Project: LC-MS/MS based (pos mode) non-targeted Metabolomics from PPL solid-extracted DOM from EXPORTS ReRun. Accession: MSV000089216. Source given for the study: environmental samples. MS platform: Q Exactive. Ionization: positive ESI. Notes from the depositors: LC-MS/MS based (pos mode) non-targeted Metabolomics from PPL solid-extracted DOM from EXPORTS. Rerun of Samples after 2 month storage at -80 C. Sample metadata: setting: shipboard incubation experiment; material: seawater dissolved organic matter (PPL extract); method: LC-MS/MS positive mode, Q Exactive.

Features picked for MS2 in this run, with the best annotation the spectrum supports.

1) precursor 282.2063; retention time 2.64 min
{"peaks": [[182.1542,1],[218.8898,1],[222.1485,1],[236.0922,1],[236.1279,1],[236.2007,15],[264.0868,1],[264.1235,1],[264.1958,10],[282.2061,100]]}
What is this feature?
Fragment formulas: 264.1958 C16H26NO2+, 236.2007 C15H26NO+, 182.1542 C11H20NO+. Composition C16H28NO3+; not identified further. Confidence 0.99.

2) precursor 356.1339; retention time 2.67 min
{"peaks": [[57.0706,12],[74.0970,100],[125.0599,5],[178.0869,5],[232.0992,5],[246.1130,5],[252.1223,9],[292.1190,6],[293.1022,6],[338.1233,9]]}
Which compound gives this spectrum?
Assigned ions: 293.1022 C15H17O6+, 292.1190 C15H18NO5+, 74.0970 C4H12N+, 57.0706 C4H9+. Composition C16H22NO8+; not identified further. Confidence 0.98.

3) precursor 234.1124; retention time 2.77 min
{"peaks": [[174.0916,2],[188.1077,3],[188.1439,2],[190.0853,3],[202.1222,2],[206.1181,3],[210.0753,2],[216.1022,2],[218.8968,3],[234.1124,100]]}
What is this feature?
Composition C13H16NO3+; not identified further. Confidence 0.99.

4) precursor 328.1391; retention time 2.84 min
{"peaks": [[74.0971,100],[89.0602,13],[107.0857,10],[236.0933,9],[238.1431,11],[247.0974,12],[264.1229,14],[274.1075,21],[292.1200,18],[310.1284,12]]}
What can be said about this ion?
Likely formula C15H21NO7 ([M+H]+, ion C15H22NO7+). Confidence 0.71.

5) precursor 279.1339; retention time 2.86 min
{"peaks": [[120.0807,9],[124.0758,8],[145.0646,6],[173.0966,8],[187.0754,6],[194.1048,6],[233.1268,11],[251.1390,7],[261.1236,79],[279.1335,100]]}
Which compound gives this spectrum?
Ion formula probably C14H19N2O4+. Confidence 0.51.

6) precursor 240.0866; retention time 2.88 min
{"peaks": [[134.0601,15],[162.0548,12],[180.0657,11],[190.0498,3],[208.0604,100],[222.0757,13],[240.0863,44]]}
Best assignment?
Fragments: 222.0757 C11H12NO4+, 208.0604 C10H10NO4+, 162.0548 C9H8NO2+, 134.0601 C8H8NO+. Likely formula C11H13NO5 ([M+H]+, ion C11H14NO5+). Confidence 0.97.

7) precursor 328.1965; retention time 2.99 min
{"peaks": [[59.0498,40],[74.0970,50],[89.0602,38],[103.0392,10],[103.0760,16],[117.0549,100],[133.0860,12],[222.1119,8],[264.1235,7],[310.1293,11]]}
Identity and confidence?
Assigned ions: 133.0860 C6H13O3+, 117.0549 C5H9O3+, 103.0760 C5H11O2+, 103.0392 C4H7O3+, 89.0602 C4H9O2+, 59.0498 C3H7O+. Composition C13H30NO8+; not identified further. Confidence 1.00.

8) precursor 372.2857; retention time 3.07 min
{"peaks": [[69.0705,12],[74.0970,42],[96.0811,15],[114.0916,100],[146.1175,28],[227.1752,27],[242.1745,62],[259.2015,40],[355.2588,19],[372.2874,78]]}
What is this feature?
Assigned ions: 259.2015 C13H27N2O3+, 227.1752 C12H23N2O2+, 146.1175 C7H16NO2+, 114.0916 C6H12NO+, 96.0811 C6H10N+, 74.0970 C4H12N+. Likely formula C19H37N3O4 ([M+H]+, ion C19H38N3O4+). Confidence 0.98.
Ranked candidates for C19H37N3O4 [M+H]+: COC(=O)CCCCCNC(=O)CCCCCNC(=O)CCCCCN (in silico), p=0.17 | not listed, p=0.83

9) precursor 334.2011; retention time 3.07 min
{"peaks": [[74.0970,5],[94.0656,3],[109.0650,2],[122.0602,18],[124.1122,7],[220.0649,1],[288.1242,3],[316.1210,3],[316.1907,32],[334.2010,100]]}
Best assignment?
Fragment formulas: 316.1907 C19H26NO3+, 122.0602 C7H8NO+. Likely formula C19H27NO4 ([M+H]+, ion C19H28NO4+). Confidence 0.75.

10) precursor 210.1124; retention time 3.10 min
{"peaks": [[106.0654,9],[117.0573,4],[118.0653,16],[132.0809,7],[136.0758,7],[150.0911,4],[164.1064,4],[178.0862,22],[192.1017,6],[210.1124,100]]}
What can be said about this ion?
Likely formula C11H15NO3 ([M+H]+, ion C11H16NO3+). Confidence 0.72.
Ranked candidates for C11H15NO3 [M+H]+: methyl 5-(1-oxidopyridin-1-ium-3-yl)pentanoate, COC(=O)CCCCc1ccc[n+]([O-])c1, p=0.30 | not listed, p=0.70

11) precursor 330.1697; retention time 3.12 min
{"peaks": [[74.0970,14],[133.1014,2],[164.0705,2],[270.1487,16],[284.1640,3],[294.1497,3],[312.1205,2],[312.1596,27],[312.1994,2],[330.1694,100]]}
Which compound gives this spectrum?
Composition C19H24NO4+; not identified further. Confidence 1.00.

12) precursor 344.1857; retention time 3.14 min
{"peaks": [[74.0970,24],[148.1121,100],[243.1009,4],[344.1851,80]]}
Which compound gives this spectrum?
Main product ions: 148.1121 C10H14N+, 74.0970 C4H12N+. Composition C20H26NO4+; not identified further. Confidence 1.00.
